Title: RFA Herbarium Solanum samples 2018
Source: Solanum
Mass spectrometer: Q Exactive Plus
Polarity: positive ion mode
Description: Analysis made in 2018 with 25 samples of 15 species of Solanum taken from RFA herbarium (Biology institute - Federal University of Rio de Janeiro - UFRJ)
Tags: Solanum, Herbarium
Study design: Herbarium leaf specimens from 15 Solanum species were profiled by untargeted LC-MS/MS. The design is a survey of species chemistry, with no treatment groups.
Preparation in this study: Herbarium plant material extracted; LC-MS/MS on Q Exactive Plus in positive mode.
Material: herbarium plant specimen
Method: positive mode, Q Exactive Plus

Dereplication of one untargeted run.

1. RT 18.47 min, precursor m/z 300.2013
strong (>30%): 89.0600 [C4H9O2+] 133.0857 [C6H13O3+] 283.1744 [C12H27O7+]
medium (5-30%): 177.1118
weak (<5%): 239.1485
Annotation?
Hexaethylene glycol, OCCOCCOCCOCCOCCOCCO; C12H26O7, [M+NH4]+. No standard was run. Likely class: Organooxygen compounds. Confidence 0.94.
Structure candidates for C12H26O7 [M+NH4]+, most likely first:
  Hexaethylene glycol, OCCOCCOCCOCCOCCOCCO: 0.94
  not listed: 0.06

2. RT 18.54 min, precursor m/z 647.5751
strong (>30%): 95.0857 [C7H11+] 109.1011 [C8H13+] 629.5649 [C45H73O+] 647.5754 [C45H75O2+ precursor]
medium (5-30%): 81.0703 [C6H9+] 107.0854 [C8H11+] 121.1011 [C9H13+] 123.1168 [C9H15+] 127.1115 [C8H15O+] 135.1167 [C10H15+] 147.1168 [C11H15+] 149.1319 [C11H17+] 163.1475 [C12H19+] 203.1788 [C15H23+]
Annotation?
The ion is best explained as C45H75O2+.

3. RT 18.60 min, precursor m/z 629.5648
strong (>30%): 629.5665 [C45H73O+ precursor]
medium (5-30%): 81.0703 [C6H9+] 95.0857 [C7H11+] 107.0856 [C8H11+] 109.1013 [C8H13+] 121.1011 [C9H13+] 123.1167 [C9H15+] 127.1115 [C8H15O+] 135.1166 [C10H15+] 147.1165 [C11H15+] 149.1323 [C11H17+] 161.1319 [C12H17+] 163.1477 [C12H19+] 175.1476 [C13H19+]
What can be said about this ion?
Formula C45H72O ([M+H]+), rings plus double bonds: 10. No structure assigned.

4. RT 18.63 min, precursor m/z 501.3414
strong (>30%): 57.0705 [C4H9+] 85.0651 [C5H9O+] 109.0285 [C6H5O2+] 289.1274 [C13H21O7+] 399.2733 [C22H39O6+] 501.3413 [C27H49O8+ precursor]
medium (5-30%): 81.0339 [C5H5O+] 99.0443 [C5H7O2+] 127.0389 [C6H7O3+] 145.0491 [C6H9O4+] 229.1065 [C11H17O5+] 237.2209 [C16H29O+] 247.1173 [C11H19O6+] 483.3303 [C27H47O7+]
Identity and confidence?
Composition C27H49O8+; not identified further. Likely class: Fatty Acyls. Confidence 0.92.

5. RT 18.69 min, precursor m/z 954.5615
strong (>30%): 97.0286 [C5H5O2+] 217.1062 [C10H17O5+] 237.2204 [C16H29O+] 317.1586 [C15H25O7+] 469.3159 [C26H45O7+] 571.3824 [C31H55O9+]
medium (5-30%): 67.9945 85.0650 [C5H9O+] 109.0284 [C6H5O2+] 115.0390 [C5H7O3+] 127.0388 [C6H7O3+] 335.1671 [C25H21N+•] 483.3303 [C27H47O7+] 589.3925 [C31H57O10+]
Best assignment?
Composition C46H84NO19+; not identified further. Confidence 0.92.

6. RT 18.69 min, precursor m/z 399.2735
strong (>30%): 99.0443 [C5H7O2+] 399.2738 [C22H39O6+ precursor]
medium (5-30%): 57.0704 [C4H9+] 69.0702 [C5H9+] 73.0287 [C3H5O2+] 81.0340 [C5H5O+] 81.0703 [C6H9+] 83.0858 [C6H11+] 97.1015 [C7H13+] 109.0284 [C6H5O2+] 127.0389 [C6H7O3+] 145.0491 [C6H9O4+] 237.2212 [C16H29O+] 255.2316 [C16H31O2+]
What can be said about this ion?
Tentative composition C22H39O6+. Confidence 0.70.

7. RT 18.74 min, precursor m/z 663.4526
strong (>30%): 439.2023 [C26H32O4P+] 495.2646 [C30H40O4P+] 551.3274 [C34H48O4P+] 607.3893 [C38H56O4P+] 663.4520 [C42H64O4P+ precursor]
weak (<5%): 383.1397 [C22H24O4P+]
What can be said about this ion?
[M+H]+ of Tris(2,4-di-tert-butylphenyl)phosphate (C42H63O4P); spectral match. CC(C)(C)c1ccc(OP(=O)(Oc2ccc(C(C)(C)C)cc2C(C)(C)C)Oc2ccc(C(C)(C)C)cc2C(C)(C)C)c(C(C)(C)C)c1. Belongs to Organic acids and derivatives > Organic phosphoric acids and derivatives.

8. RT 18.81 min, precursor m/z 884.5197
strong (>30%): 97.0286 [C5H5O2+] 115.0390 [C5H7O3+] 217.1065 [C10H17O5+] 265.1276 [C11H21O7+] 501.3410 [C27H49O8+]
medium (5-30%): 69.0341 [C4H5O+] 85.0650 [C5H9O+] 109.0284 [C6H5O2+] 127.0389 [C6H7O3+] 237.2204 [C16H29O+] 247.1173 [C11H19O6+] 289.1268 339.2881 [C21H39O3+] 399.2735 [C22H39O6+]
Best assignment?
Likely formula C42H74O18 ([M+NH4]+, ion C42H78NO18+). Confidence 0.93.

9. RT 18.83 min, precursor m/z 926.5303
strong (>30%): 97.0285 [C5H5O2+] 115.0389 [C5H7O3+] 209.1898 [C14H25O+] 217.1065 [C10H17O5+] 441.2833 [C24H41O7+] 543.3516 [C29H51O9+]
medium (5-30%): 69.0338 [C4H5O+] 85.0285 [C4H5O2+] 85.0652 [C5H9O+] 96.9946 109.0283 [C6H5O2+] 127.0388 [C6H7O3+] 317.1578 349.1486 [C15H25O9+]
Identity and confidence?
Likely formula C44H76O19 ([M+NH4]+, ion C44H80NO19+). Confidence 0.93.

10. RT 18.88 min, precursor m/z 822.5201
strong (>30%): 57.0705 [C4H9+] 115.0391 [C5H7O3+] 217.1067 [C10H17O5+] 237.2206 [C16H29O+] 317.1590 [C15H25O7+] 571.3833 [C31H55O9+]
medium (5-30%): 85.0652 [C5H9O+] 97.0287 [C5H5O2+] 109.0285 [C6H5O2+] 127.0388 [C6H7O3+] 335.1676 [C25H21N+•] 359.1709 469.3161 [C26H45O7+] 483.3286
What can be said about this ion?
Likely formula C41H72O15 ([M+NH4]+, ion C41H76NO15+). Confidence 0.96.

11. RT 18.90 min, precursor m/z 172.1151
strong (>30%): 57.0705 [C4H9+] 59.9908 [CH2NS+] 116.0528 [C5H10NS+]
weak (<5%): 172.1145 [C9H18NS+ precursor]
Identity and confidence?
Likely formula C9H17NS ([M+H]+, ion C9H18NS+). Confidence 0.96.
Structure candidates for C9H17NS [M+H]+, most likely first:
  1-isothiocyanato-2,4,4-trimethylpentane, CC(CN=C=S)CC(C)(C)C: 0.14
  CC(C)CCCCCN=C=S (in silico): 0.07
  1-isothiocyanatooctane, CCCCCCCCN=C=S: 0.05
  not listed: 0.74

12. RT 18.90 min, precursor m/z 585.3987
strong (>30%): 57.0705 [C4H9+] 85.0651 [C5H9O+] 109.0285 [C6H5O2+] 373.1848 [C18H29O8+]
medium (5-30%): 81.0338 [C5H5O+] 97.1012 [C7H13+] 127.0388 [C6H7O3+] 211.0961 [C11H15O4+] 229.1064 [C11H17O5+] 237.2205 [C16H29O+] 313.1646 [C16H25O6+] 331.1740 [C16H27O7+] 483.3308 [C27H47O7+] 585.3972 [C32H57O9+ precursor]
Identity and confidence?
Composition C32H57O9+; not identified further. Likely class: Saccharolipids. Confidence 0.96.

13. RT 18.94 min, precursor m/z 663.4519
strong (>30%): 495.2650 [C30H40O4P+] 551.3278 [C34H48O4P+] 607.3901 [C38H56O4P+] 663.4524 [C42H64O4P+ precursor]
medium (5-30%): 439.2025 [C26H32O4P+]
weak (<5%): 57.0705 177.0542
Which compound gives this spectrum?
Neutral formula C42H63O4P ([M+H]+); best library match Tris(2,4-di-tert-butylphenyl)phosphate, SMILES O(c1ccc(C(C)(C)C)cc1C(C)(C)C)P(=O)(Oc1ccc(C(C)(C)C)cc1C(C)(C)C)Oc1ccc(C(C)(C)C)cc1C(C)(C)C. Belongs to Organic phosphoric acids and derivatives.

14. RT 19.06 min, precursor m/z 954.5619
strong (>30%): 469.3142 [C26H45O7+] 571.3831 [C31H55O9+]
medium (5-30%): 69.0340 [C4H5O+] 97.0284 [C5H5O2+] 109.0283 [C6H5O2+] 115.0388 [C5H7O3+] 127.0391 [C6H7O3+] 217.1069 [C10H17O5+] 237.2202 [C16H29O+] 317.1578 359.1689 [C17H27O8+] 483.3298 [C27H47O7+] 571.4742 589.3925 [C31H57O10+]
Best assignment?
Likely formula C46H80O19 ([M+NH4]+, ion C46H84NO19+). Confidence 0.90.

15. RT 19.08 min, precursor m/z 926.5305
strong (>30%): 97.0287 [C5H5O2+] 115.0390 [C5H7O3+] 217.1064 [C10H17O5+] 237.2204 [C16H29O+] 455.2992 [C25H43O7+] 543.3520 [C29H51O9+]
medium (5-30%): 69.0339 [C4H5O+] 109.0285 [C6H5O2+] 127.0387 [C6H7O3+] 289.1273 [C13H21O7+] 307.1373 331.1381 [C15H23O8+] 441.2839 [C24H41O7+] 469.3151 [C26H45O7+]
Identity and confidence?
Likely formula C44H76O19 ([M+NH4]+, ion C44H80NO19+). Confidence 0.91.

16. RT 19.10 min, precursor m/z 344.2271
strong (>30%): 89.0600 [C4H9O2+] 133.0858 [C6H13O3+] 327.2007 [C14H31O8+]
medium (5-30%): 177.1118 [C8H17O4+]
weak (<5%): 239.1483
Which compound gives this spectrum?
heptaethylene glycol, OCCOCCOCCOCCOCCOCCOCCO; C14H30O8, [M+NH4]+. No standard was run. Likely class: Organooxygen compounds. Confidence 0.95.
Structure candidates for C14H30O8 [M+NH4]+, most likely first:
  heptaethylene glycol, OCCOCCOCCOCCOCCOCCOCCO: 0.95
  not listed: 0.05

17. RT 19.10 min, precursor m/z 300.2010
strong (>30%): 89.0600 [C4H9O2+] 133.0858 [C6H13O3+] 283.1744 [C12H27O7+]
medium (5-30%): 177.1118
weak (<5%): 195.1224
Annotation?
Hexaethylene glycol, OCCOCCOCCOCCOCCOCCO; C12H26O7, [M+NH4]+. No standard was run. Likely class: Organooxygen compounds. Confidence 0.94.
Structure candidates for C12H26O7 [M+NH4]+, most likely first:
  Hexaethylene glycol, OCCOCCOCCOCCOCCOCCO: 0.94
  not listed: 0.06

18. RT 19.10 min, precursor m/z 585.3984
strong (>30%): 57.0705 [C4H9+] 85.0651 [C5H9O+] 109.0285 [C6H5O2+] 127.0388 [C6H7O3+] 331.1739 [C16H27O7+] 373.1848 [C18H29O8+]
medium (5-30%): 81.0339 [C5H5O+] 211.0960 [C11H15O4+] 229.1066 [C11H17O5+] 237.2212 [C16H29O+] 313.1637 [C16H25O6+] 483.3305 [C27H47O7+] 585.3961 [C32H57O9+ precursor]
weak (<5%): 271.1169 [C13H19O6+]
Best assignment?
Composition C32H57O9+; not identified further. Likely class: Saccharolipids. Confidence 0.96.

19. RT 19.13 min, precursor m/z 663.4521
strong (>30%): 495.2648 [C30H40O4P+] 551.3277 [C34H48O4P+] 607.3898 [C38H56O4P+] 663.4523 [C42H64O4P+ precursor]
medium (5-30%): 439.2027 [C26H32O4P+]
weak (<5%): 57.0704 383.1414 [C22H24O4P+]
Which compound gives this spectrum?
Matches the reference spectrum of Tris(2,4-di-tert-butylphenyl)phosphate. Formula C42H63O4P, ion [M+H]+, structure CC(C)(C)c1ccc(OP(=O)(Oc2ccc(C(C)(C)C)cc2C(C)(C)C)Oc2ccc(C(C)(C)C)cc2C(C)(C)C)c(C(C)(C)C)c1. Compound class: Organic phosphoric acids and derivatives.

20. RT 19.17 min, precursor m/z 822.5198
strong (>30%): 97.0286 [C5H5O2+] 287.1487 [C14H23O6+] 317.1586 [C15H25O7+] 571.3831 [C31H55O9+]
medium (5-30%): 57.0705 [C4H9+] 85.0651 [C5H9O+] 109.0285 [C6H5O2+] 115.0391 [C5H7O3+] 199.0962 [C10H15O4+] 217.1068 [C10H17O5+] 237.2202 [C16H29O+] 301.1637 [C15H25O6+] 335.1697 [C15H27O8+] 359.1689 [C17H27O8+]
Identity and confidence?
Likely formula C41H72O15 ([M+NH4]+, ion C41H76NO15+). Confidence 0.94.

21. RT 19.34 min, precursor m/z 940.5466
strong (>30%): 237.2208 [C16H29O+] 469.3150 [C26H45O7+] 557.3677 [C30H53O9+]
medium (5-30%): 69.0340 [C4H5O+] 97.0286 [C5H5O2+] 109.0286 [C6H5O2+] 115.0389 [C5H7O3+] 127.0390 [C6H7O3+] 215.0908 [C10H15O5+] 217.1069 [C10H17O5+] 303.1426 317.1576 321.1524 455.2979
Annotation?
Likely formula C45H78O19 ([M+NH4]+, ion C45H82NO19+). Confidence 0.93.

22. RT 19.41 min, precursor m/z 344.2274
strong (>30%): 89.0600 [C4H9O2+] 133.0857 [C6H13O3+] 327.2007 [C14H31O8+]
medium (5-30%): 177.1120 [C8H17O4+]
What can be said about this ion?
heptaethylene glycol, OCCOCCOCCOCCOCCOCCOCCO; C14H30O8, [M+NH4]+. No standard was run. Likely class: Organooxygen compounds. Confidence 0.95.
Structure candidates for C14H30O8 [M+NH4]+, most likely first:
  heptaethylene glycol, OCCOCCOCCOCCOCCOCCOCCO: 0.95
  not listed: 0.05

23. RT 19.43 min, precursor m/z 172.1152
strong (>30%): 57.0705 [C4H9+] 59.9908 [CH2NS+] 116.0528 [C5H10NS+]
weak (<5%): 172.1149 [C9H18NS+ precursor]
What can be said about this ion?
Likely formula C9H17NS ([M+H]+, ion C9H18NS+). Confidence 0.96.
Structure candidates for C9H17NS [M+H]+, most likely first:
  1-isothiocyanato-2,4,4-trimethylpentane, CC(CN=C=S)CC(C)(C)C: 0.14
  CC(C)CCCCCN=C=S (in silico): 0.07
  1-isothiocyanatooctane, CCCCCCCCN=C=S: 0.05
  not listed: 0.74

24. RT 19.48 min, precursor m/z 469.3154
strong (>30%): 237.2207 [C16H29O+] 469.3145 [C26H45O7+ precursor]
medium (5-30%): 57.0705 [C4H9+] 69.0704 [C5H9+] 71.0496 [C4H7O+] 81.0703 [C6H9+] 83.0859 [C6H11+] 97.1014 [C7H13+] 109.0286 [C6H5O2+] 121.1012 [C9H13+] 127.0389 [C6H7O3+] 135.1165 [C10H15+]
weak (<5%): 81.0338 [C5H5O+] 95.0857 [C7H11+]
Identity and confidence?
Composition C26H45O7+; not identified further. Confidence 0.95.

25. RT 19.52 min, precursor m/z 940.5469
strong (>30%): 97.0286 [C5H5O2+] 115.0389 [C5H7O3+] 217.1067 [C10H17O5+] 237.2207 [C16H29O+] 469.3150 [C26H45O7+] 557.3674 [C30H53O9+]
medium (5-30%): 69.0340 [C4H5O+] 97.1013 [C7H13+] 109.0285 [C6H5O2+] 127.0387 [C6H7O3+] 215.0915 [C10H15O5+] 303.1432 [C14H23O7+] 321.1535 [C14H25O8+] 455.2997 [C25H43O7+]
Which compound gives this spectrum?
Likely formula C45H78O19 ([M+NH4]+, ion C45H82NO19+). Confidence 0.93.

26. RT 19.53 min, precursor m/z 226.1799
strong (>30%): 81.0703 [C6H9+] 95.0858 [C7H11+] 107.0857 [C8H11+] 163.1477 [C12H19+] 173.1322 [C13H17+] 191.1426 [C13H19O+] 209.1531 [C13H21O2+] 226.1796 [C13H24NO2+ precursor]
medium (5-30%): 67.0547 [C5H7+] 93.0701 [C7H9+] 121.1012 [C9H13+] 131.0854 [C10H11+] 147.1167 [C11H15+] 149.1323 [C11H17+]
Best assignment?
Composition C13H24NO2+; not identified further. Confidence 1.00.

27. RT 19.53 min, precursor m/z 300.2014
strong (>30%): 89.0600 [C4H9O2+] 133.0858 [C6H13O3+] 283.1744 [C12H27O7+]
medium (5-30%): 177.1118
Which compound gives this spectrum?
Hexaethylene glycol, OCCOCCOCCOCCOCCOCCO; C12H26O7, [M+NH4]+. No standard was run. Likely class: Organooxygen compounds. Confidence 0.94.
Structure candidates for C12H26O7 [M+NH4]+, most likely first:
  Hexaethylene glycol, OCCOCCOCCOCCOCCOCCO: 0.94
  not listed: 0.06

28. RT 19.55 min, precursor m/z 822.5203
strong (>30%): 57.0705 [C4H9+] 85.0652 [C5H9O+] 97.0287 [C5H5O2+] 115.0389 [C5H7O3+] 199.0965 [C10H15O4+] 237.2209 [C16H29O+] 301.1639 [C15H25O6+] 317.1595 [C15H25O7+] 483.3309 [C27H47O7+] 571.3829 [C31H55O9+]
medium (5-30%): 109.0284 [C6H5O2+] 203.0905 [C9H15O5+] 217.1062 [C10H17O5+] 469.3158 [C26H45O7+]
Best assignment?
Likely formula C41H72O15 ([M+NH4]+, ion C41H76NO15+). Confidence 0.93.

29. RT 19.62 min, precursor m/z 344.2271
strong (>30%): 89.0600 [C4H9O2+] 133.0858 [C6H13O3+] 327.2006 [C14H31O8+]
medium (5-30%): 177.1117 [C8H17O4+] 344.2301 [C14H34NO8+ precursor]
What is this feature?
heptaethylene glycol, OCCOCCOCCOCCOCCOCCOCCO; C14H30O8, [M+NH4]+. No standard was run. Likely class: Organooxygen compounds. Confidence 0.94.
Structure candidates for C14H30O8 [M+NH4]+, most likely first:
  heptaethylene glycol, OCCOCCOCCOCCOCCOCCOCCO: 0.94
  not listed: 0.06

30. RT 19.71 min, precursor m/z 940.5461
strong (>30%): 469.3150 [C26H45O7+]
medium (5-30%): 69.0340 [C4H5O+] 97.0286 [C5H5O2+] 109.0287 [C6H5O2+] 115.0389 [C5H7O3+] 127.0388 [C6H7O3+] 203.0908 [C9H15O5+] 217.1067 [C10H17O5+] 237.2208 [C16H29O+] 303.1434 [C14H23O7+] 557.3669 [C30H53O9+] 571.3840 [C31H55O9+]
weak (<5%): 317.1592 321.1540
Annotation?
Likely formula C45H78O19 ([M+NH4]+, ion C45H82NO19+). Confidence 0.92.
